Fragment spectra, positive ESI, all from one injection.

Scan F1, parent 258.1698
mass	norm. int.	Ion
58.0655	0.73	C3H8N+
67.0546	0.03	C5H7+ (C8H17NO4 lost)
78.0017	0.04
81.0699	0.09	C6H9+ (C7H15NO4 lost)
84.0808	0.04	C5H10N+ (C8H14O4 lost)
102.9963	0.04
123.1168	0.34	C9H15+ (C4H9NO4 lost)
140.1436	0.07	C9H18N+ (C4H6O4 lost)
216.9504	0.05
258.1698	1.00	C13H24NO4+ (precursor)
Which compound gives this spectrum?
C13H24NO4+; most likely C13H23NO4 as [M+H]+. No structure assigned. It comes off at 0.9 min.
Ranked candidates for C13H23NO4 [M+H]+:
- 4-oxo-4-(2,2,6,6-tetramethylpiperidin-4-yl)oxybutanoic acid, CC1(C)CC(OC(=O)CCC(=O)O)CC(C)(C)N1: 0.39
- COC(=O)CC(=O)OC1CC(C)(C)NC(C)(C)C1: 0.07
- none of these: 0.54

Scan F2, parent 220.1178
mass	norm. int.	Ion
69.0701	0.03	C5H9+ (C4H9NO5 lost)
72.0446	0.09	C3H6NO+ (C6H12O4 lost)
85.0648	0.06	C5H9O+ (C4H9NO4 lost)
90.0549	1.00	C3H8NO2+ (C6H10O3 lost)
90.9766	0.09
91.0582	0.04
95.0491	0.04	C6H7O+ (C3H11NO4 lost)
98.0236	0.08	C4H4NO2+ (C5H14O3 lost)
103.0753	0.06	C5H11O2+ (piece *C(O)C(C)(C)CO)
116.0342	0.16	C4H6NO3+ (piece *C(=O)NCCC(=O)O)
124.0758	0.10	C7H10NO+ (C2H8O4 lost)
142.0863	0.06	C7H12NO2+ (C2H6O3 lost)
166.0861	0.03	C9H12NO2+ (3 H2O lost)
174.1124	0.03	C8H16NO3+ (CH2O2 lost)
184.0969	0.21	C9H14NO3+ (2 H2O lost)
202.1075	0.33	C9H16NO4+ (H2O lost)
220.1177	0.34	C9H18NO5+ (precursor)
What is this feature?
pantothenic acid, C9H17NO5, [M+H]+, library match (level 2). SMILES CC(C)(CO)C(O)C(=O)NCCC(=O)O. It comes off at 0.6 min.

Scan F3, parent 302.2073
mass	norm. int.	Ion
72.0810	0.51	C4H10N+
86.0964	0.11	C5H12N+
132.1021	0.07	C6H14NO2+ (C8H14N2O2 lost)
143.1180	1.00	C7H15N2O+ (C7H13NO3 lost)
144.1212	0.09
171.1128	0.30	C8H15N2O2+ (C6H13NO2 lost)
Which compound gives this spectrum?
C14H28N3O4+; most likely C14H27N3O4 as [M+H]+. No structure assigned. It comes off at 2.1 min.
Ranked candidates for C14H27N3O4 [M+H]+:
- Ala-Val-Ile, CCC(C)C(NC(=O)C(NC(=O)C(C)N)C(C)C)C(=O)O: 0.18
- Ala-Val-Leu, CC(C)CC(NC(=O)C(NC(=O)C(C)N)C(C)C)C(=O)O: 0.12
- none of these: 0.70

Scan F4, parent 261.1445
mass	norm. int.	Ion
60.0448	0.24	C2H6NO+
70.0653	0.33	C4H8N+ (C7H13NO5 lost)
71.9938	0.05
86.0964	1.00	C5H12N+ (C6H9NO5 lost)
87.0998	0.06
90.9766	0.12
96.8782	0.05
102.0551	0.10	C4H8NO2+ (C7H13NO3 lost)
107.0492	0.08	C7H7O+ (C4H14N2O4 lost)
116.0706	0.30	C5H10NO2+ (C6H11NO3 lost)
120.0809	0.26	C8H10N+ (C3H11NO5 lost)
123.0803	0.07	C8H11O+ (C3H10N2O4 lost)
130.0500	0.07	C5H8NO3+ (C6H13NO2 lost)
132.1021	0.61	C6H14NO2+ (C5H7NO3 lost)
136.0760	0.29	C8H10NO+ (C3H11NO4 lost)
149.0233	0.06
169.9794	0.06
240.9886	0.07
What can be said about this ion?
C11H21N2O5+; most likely C11H20N2O5 as [M+H]+. No structure assigned. Likely class: Carboxylic acids and derivatives. It comes off at 2.1 min.

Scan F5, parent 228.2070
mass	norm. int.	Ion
51.9844	0.04
57.0702	0.06	C4H9+ (C8H17N3O lost)
70.0507	0.05
72.0810	1.00	C4H10N+ (C8H16N2O lost)
86.0962	0.06	C5H12N+ (C7H14N2O lost)
86.9786	0.05
90.9765	0.10
105.0334	0.10	C7H5O+ (C5H21N3 lost)
123.0804	0.05	C8H11O+ (C4H15N3 lost)
141.1024	0.10	C7H13N2O+ (C5H13N lost)
149.0598	0.31
156.1381	0.44	C9H18NO+ (C3H8N2 lost)
157.1412	0.07
163.9399	0.08
181.0967	0.06
183.1131	0.07
183.1492	0.41	C10H19N2O+ (C2H7N lost)
211.1075	0.06
213.9366	0.06
Identity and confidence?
The ion is C12H26N3O+. It comes off at 3.2 min.

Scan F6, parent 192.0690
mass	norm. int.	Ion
56.0499	0.37	C3H6N+ (C4H8O3S lost)
61.0110	0.19	C2H5S+ (C5H9NO3 lost)
98.0600	0.66	C5H8NO+ (C2H6O2S lost)
99.0634	0.04
102.0550	0.07	C4H8NO2+ (C3H6OS lost)
104.0528	0.99	C4H10NS+ (C3H4O3 lost)
105.0561	0.05
110.0087	0.03
128.0193	0.07
133.0319	0.32	C5H9O2S+ (C2H5NO lost)
144.0656	1.00	C6H10NO3+ (CH4S lost)
145.0690	0.06
146.0635	0.16	C6H12NOS+ (CH2O2 lost)
150.0583	0.55	C5H12NO2S+ (C2H2O lost)
151.0616	0.04
Best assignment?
Neutral formula C7H13NO3S ([M+H]+); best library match N-acetyl-dl-methionine, SMILES CSCCC(NC(C)=O)C(=O)O. Alternative with the same formula: CCCC(=O)NC(CS)C(=O)O. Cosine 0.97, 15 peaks. It comes off at 1.1 min.

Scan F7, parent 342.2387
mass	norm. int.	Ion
51.0446	0.04
62.0560	0.04
70.0653	1.00	C4H8N+
71.0686	0.06
72.0810	0.23	C4H10N+
86.0964	0.74	C5H12N+
89.0597	0.09
90.9766	0.07
98.9604	0.04
105.0335	0.12	C7H5O+
137.0517	0.05
163.0753	0.33	C10H11O2+ (C7H21N3O2 lost)
183.1492	0.40	C10H19N2O+ (C7H13NO3 lost)
184.1531	0.07
185.1650	0.50
211.1439	0.14	C11H19N2O2+ (C6H13NO2 lost)
213.1599	0.08
229.1544	0.68	C11H21N2O3+ (C6H11NO lost)
230.1578	0.10
245.1864	0.08
330.7475	0.05
342.2389	0.17	C17H32N3O4+ (precursor)
Annotation?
C17H31N3O4, [M+H]+: diprotin A or an isomer (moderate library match). CCC(C)C(N)C(=O)N1CCCC1C(=O)NC(C(=O)O)C(C)CC. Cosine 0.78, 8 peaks. It comes off at 2.6 min.

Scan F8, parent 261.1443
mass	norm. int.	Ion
84.0444	0.33	C4H6NO+ (C7H15NO4 lost)
86.0964	1.00	C5H12N+ (C6H9NO5 lost)
87.0998	0.05
130.0500	0.13	C5H8NO3+ (C6H13NO2 lost)
132.1020	0.68	C6H14NO2+ (C5H7NO3 lost)
133.1052	0.04
136.0758	0.03
142.0499	0.03	C6H8NO3+ (C5H13NO2 lost)
198.1126	0.16	C10H16NO3+ (CH5NO2 lost)
244.1178	0.12	C11H18NO5+ (NH3 lost)
261.1443	0.16	C11H21N2O5+ (precursor)
Annotation?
[M+H]+, C11H20N2O5, CC(C)CC(NC(=O)CCC(N)C(=O)O)C(=O)O, gamma-Glutamylleucine [level 2] No standard was run, so an isomer is possible. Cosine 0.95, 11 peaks. It comes off at 1.1 min.

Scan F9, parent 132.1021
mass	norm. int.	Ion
72.0809	0.06	C4H10N+ (C2H4O2 lost)
72.9373	0.33
86.0964	1.00	C5H12N+ (CH2O2 lost)
87.0997	0.08
88.0041	0.03
88.0213	0.05
90.0550	0.13	C3H8NO2+ (C3H6 lost)
90.9476	0.09
97.0074	0.04
106.9919	0.07
113.9637	0.22
125.0026	0.06
132.1021	0.06	C6H14NO2+ (precursor)
Best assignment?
C6H14NO2+; most likely C6H13NO2 as [M+H]+. No structure assigned. It comes off at 1.1 min.
Ranked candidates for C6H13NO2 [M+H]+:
- Leucine, CC(C)CC(N)C(=O)O: 0.29
- Isoleucine, CCC(C)C(N)C(=O)O: 0.12
- Norleucine, CCCCC(N)C(=O)O: 0.05
- none of these: 0.54

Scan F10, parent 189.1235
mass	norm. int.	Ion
86.0964	1.00	C5H12N+ (C3H5NO3 lost)
87.0998	0.06
132.1020	0.69	C6H14NO2+ (C2H3NO lost)
133.1054	0.05
143.1179	0.49	C7H15N2O+ (CH2O2 lost)
189.1237	0.05	C8H17N2O3+ (precursor)
What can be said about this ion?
C8H17N2O3+; most likely C8H16N2O3 as [M+H]+. No structure assigned. Likely class: Carboxylic acids and derivatives. It comes off at 0.6 min.
Ranked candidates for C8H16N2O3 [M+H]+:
- Gly-Ile, CCC(C)C(NC(=O)CN)C(=O)O: 0.15
- Gly-Leu, CC(C)CC(NC(=O)CN)C(=O)O: 0.12
- none of these: 0.73

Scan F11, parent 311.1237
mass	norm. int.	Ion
70.0654	0.72
71.0688	0.09
84.0444	0.30	C4H6NO+
98.0599	0.07
116.0706	0.25
118.0768	0.07
119.0493	0.13	C8H7O+ (C6H12N2O5 lost)
123.0439	0.10	C7H7O2+ (C7H12N2O4 lost)
126.0550	0.17
130.0500	0.10	C5H8NO3+ (C9H11NO3 lost)
133.8298	0.06
134.8392	0.06
136.0759	0.94	C8H10NO+ (C6H9NO5 lost)
147.0440	0.07	C9H7O2+ (C5H12N2O4 lost)
165.0546	1.00	C9H9O3+ (C5H10N2O3 lost)
166.0578	0.08
182.0814	0.91	C9H12NO3+ (C5H7NO3 lost)
183.0848	0.09
195.1131	0.16
202.0863	0.08	C12H12NO2+ (C2H7NO4 lost)
213.1234	0.73
214.1266	0.11
248.0909	0.07	C13H14NO4+ (CH5NO2 lost)
248.9002	0.19
294.0976	0.06	C14H16NO6+ (NH3 lost)
308.9641	0.07
311.1232	0.11	C14H19N2O6+ (precursor)
Annotation?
Formula C14H18N2O6, ion [M+H]+. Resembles Glutamyltyrosine (C(=O)(O)C(N)CCC(=O)NC(Cc1ccc(O)cc1)C(=O)O) but not peak for peak; possibly an isomer. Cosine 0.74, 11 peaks. It comes off at 0.6 min.

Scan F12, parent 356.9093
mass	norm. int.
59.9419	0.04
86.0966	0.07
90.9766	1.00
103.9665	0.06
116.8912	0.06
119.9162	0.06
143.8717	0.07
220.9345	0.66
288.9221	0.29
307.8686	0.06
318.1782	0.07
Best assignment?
No confident match or formula. It comes off at 3.0 min.

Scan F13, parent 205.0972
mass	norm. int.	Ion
118.0651	0.08	C8H8N+ (C3H5NO2 lost)
132.0809	0.04	C9H10N+ (C2H3NO2 lost)
144.0808	0.12	C10H10N+ (CH3NO2 lost)
146.0600	0.79	C9H8NO+ (C2H5NO lost)
147.0633	0.08
159.0915	0.08	C10H11N2+ (CH2O2 lost)
170.0599	0.04	C11H8NO+ (H2O + NH3 lost)
188.0706	1.00	C11H10NO2+ (NH3 lost)
189.0740	0.12
Best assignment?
Level 2: Tryptophan | C11H12N2O2 | [M+H]+ | NC(Cc1c[nH]c2ccccc12)C(=O)O The isomer O=C(O)CNCc1c[nH]c2ccccc12 fits about as well. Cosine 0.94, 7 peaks. It comes off at 1.0 min.

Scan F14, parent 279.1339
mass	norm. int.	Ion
70.0654	0.16	C4H8N+ pyrrolinium (proline/pyrrolidine immonium)
80.9478	0.05
86.0964	0.03	C5H12N+ (C9H7NO4 lost)
114.0549	0.05	C5H8NO2+ (piece *N1CCCC1C(=O)O)
116.0706	1.00	C5H10NO2+ (piece *N1CCCC1C(=O)O)
117.0739	0.05
119.0492	0.03	C8H7O+ (C6H12N2O3 lost)
136.0758	0.93	C8H10NO+ tyrosine immonium
137.0791	0.08
147.0440	0.05	C9H7O2+ (C5H12N2O2 lost)
149.0233	0.10	C8H5O3+ (C6H14N2O lost)
279.1335	0.17	C14H19N2O4+ (precursor)
Best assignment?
Level 2: tyrosyl-proline | C14H18N2O4 | [M+H]+ | NC(Cc1ccc(O)cc1)C(=O)N1CCCC1C(=O)O. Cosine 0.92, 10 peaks. It comes off at 0.7 min.

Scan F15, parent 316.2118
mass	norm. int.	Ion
62.0604	0.05	C2H8NO+
81.0700	0.05	C6H9+
102.0913	1.00	C5H12NO+
103.0947	0.05
115.0390	0.04	C5H7O3+
123.1169	0.20	C9H15+ (C7H15NO5 lost)
316.2115	0.41	C16H30NO5+ (precursor)
What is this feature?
C16H30NO5+; most likely C16H29NO5 as [M+H]+. No structure assigned. It comes off at 2.1 min.
Ranked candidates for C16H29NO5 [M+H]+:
- COC(=O)CCC(=O)OCCN1C(C)(C)CC(O)CC1(C)C: 0.11
- CC1(C)CC(OC(=O)CCCC(=O)O)CC(C)(C)N1CCO (in silico): 0.03
- COC(=O)CCC(=O)OC1CC(C)(C)N(CCO)C(C)(C)C1 (in silico): 0.03
- none of these: 0.83

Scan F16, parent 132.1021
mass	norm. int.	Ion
69.0701	0.03
72.9373	0.03
86.0964	1.00	C5H12N+ (CH2O2 lost)
87.0997	0.06
90.0549	0.27	C3H8NO2+ (C3H6 lost)
103.0541	0.06
What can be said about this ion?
The ion is C6H14NO2+. May be an in-source fragment. It comes off at 0.5 min.

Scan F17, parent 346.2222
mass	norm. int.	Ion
62.0604	0.05	C2H8NO+
81.0699	0.05	C6H9+
84.0810	0.04	C5H10N+
102.0913	1.00	C5H12NO+
103.0946	0.06
123.1168	0.15	C9H15+
145.0498	0.05	C6H9O4+
346.2220	0.39	C17H32NO6+ (precursor)
What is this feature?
C17H32NO6+; most likely C17H31NO6 as [M+H]+. No structure assigned. It comes off at 1.1 min.
Ranked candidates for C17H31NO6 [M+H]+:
- CC1(C)CC(OC(=O)CCC(=O)OCCO)CC(C)(C)N1CCO (in silico): 0.16
- CC1(C)CC(OCCOC(=O)CCC(=O)O)CC(C)(C)N1CCO (in silico): 0.05
- none of these: 0.79

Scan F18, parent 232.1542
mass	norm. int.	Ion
60.0812	0.11	C3H10N+ (C8H12O4 lost)
85.0284	1.00	C4H5O2+ (C7H17NO2 lost)
86.0317	0.05
173.0809	0.13	C8H13O4+ (C3H9N lost)
232.1542	0.34	C11H22NO4+ (precursor)
Which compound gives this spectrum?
CAR 4:0, C11H21NO4, [M+H]+ (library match). The spectrum gives chain length, not branching or attachment site. It comes off at 0.7 min.

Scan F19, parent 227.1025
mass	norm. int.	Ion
70.0654	0.36	C4H8N+ pyrrolinium (proline/pyrrolidine immonium)
84.0444	0.57	C4H6NO+ (piece *C1CCC(=O)N1)
90.9766	0.19
116.0706	1.00	C5H10NO2+ (C5H5NO2 lost)
117.0740	0.07
163.9403	0.07
181.0971	0.16	C9H13N2O2+ (CH2O2 lost)
209.0921	0.11	C10H13N2O3+ (H2O lost)
211.1077	0.04
227.1022	0.25	C10H15N2O4+ (precursor)
What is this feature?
Putatively PyroGlu-Pro (C10H14N2O4, [M+H]+): O=C1CCC(C(=O)N2CCCC2C(=O)O)N1. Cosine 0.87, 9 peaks. It comes off at 0.6 min.

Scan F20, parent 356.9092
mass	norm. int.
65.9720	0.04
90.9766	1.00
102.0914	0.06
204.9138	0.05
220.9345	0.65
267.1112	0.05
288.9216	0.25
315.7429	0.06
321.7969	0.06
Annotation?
Unknown. It comes off at 3.2 min.

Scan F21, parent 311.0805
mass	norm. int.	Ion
92.0493	0.23	C6H6N+
108.0443	0.39	C6H6NO+
154.0610	0.03	C6H8N3O2+ (C6H7NO2S lost)
155.0689	0.06
156.0113	0.72	C6H6NO2S+ (C6H9N3O2 lost)
156.0767	0.86	C6H10N3O2+ (C6H5NO2S lost)
157.0147	0.05
157.0798	0.05
173.0583	0.03
218.0228	0.12	C6H8N3O4S+ (C6H7N lost)
230.0796	0.04
245.1030	0.20	C12H13N4O2+ (H2O2S lost)
246.1067	0.03
311.0805	1.00	C12H15N4O4S+ (precursor)
What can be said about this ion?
C12H14N4O4S, seen as [M+H]+. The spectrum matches Sulfadimethoxine, COc1cc(NS(=O)(=O)c2ccc(N)cc2)nc(OC)n1 (MSI level 2). Alternative with the same formula: Sulfadoxine (COc1ncnc(NS(=O)(=O)c2ccc(N)cc2)c1OC). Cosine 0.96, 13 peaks. It comes off at 3.4 min.

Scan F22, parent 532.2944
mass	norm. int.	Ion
81.0700	0.10	C6H9+
85.0648	0.08	C5H9O+
95.0855	0.09	C7H11+
126.0220	0.84	C2H8NO3S+
157.1008	0.18	C12H13+
159.1165	0.10	C12H15+
183.1169	0.11	C14H15+
185.1326	0.07	C14H17+
197.1326	0.10	C15H17+
199.1483	0.14	C15H19+
208.0637	0.14	C7H14NO4S+
209.1321	0.26	C16H17+
211.1486	0.10	C16H19+
225.1637	0.17	C17H21+
227.1431	0.21	C16H19O+
235.1478	0.20	C18H19+
236.1513	0.07
253.1580	0.18	C18H21O+
261.1634	0.08	C20H21+
275.1795	0.07	C21H23+
317.2262	0.35	C24H29+
318.2289	0.12
335.2365	1.00	C24H31O+ (C2H15NO7S lost)
336.2399	0.24
353.2476	0.20	C24H33O2+ (C2H13NO6S lost)
460.2507	0.26	C26H38NO4S+ (H8O4 lost)
461.2542	0.09
478.2604	0.15	C26H40NO5S+ (3 H2O lost)
Best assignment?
C26H46NO8S+; most likely C26H45NO8S as [M+H]+. No structure assigned. It comes off at 3.0 min.
Ranked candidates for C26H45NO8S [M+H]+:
- CC(CCC(=O)NCCS(=O)(=O)O)C1CCC2(O)C3C(O)CC4CC(O)CC(O)C4(C)C3CCC12C: 0.04
- CC(CCC(=O)NCCS(=O)(=O)O)C1CCC2C3C(O)C(O)C4CC(O)CCC4(C)C3CC(O)C12C (in silico): 0.03
- CC(CCC(=O)NCCS(=O)(=O)O)C1CCC2C3C(O)CC4CC(O)CC(O)C4(C)C3CC(O)C12C (in silico): 0.03
- none of these: 0.90

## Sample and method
Organism or sample type: Mus sp.
Acquired on: Q Exactive
Preparation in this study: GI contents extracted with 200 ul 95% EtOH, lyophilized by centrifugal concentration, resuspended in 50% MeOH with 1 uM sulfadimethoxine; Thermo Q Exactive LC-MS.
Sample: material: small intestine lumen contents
Title: Mice GI lumen contents
Keywords: Metabolomics, Mice, Mice GI contents
MassIVE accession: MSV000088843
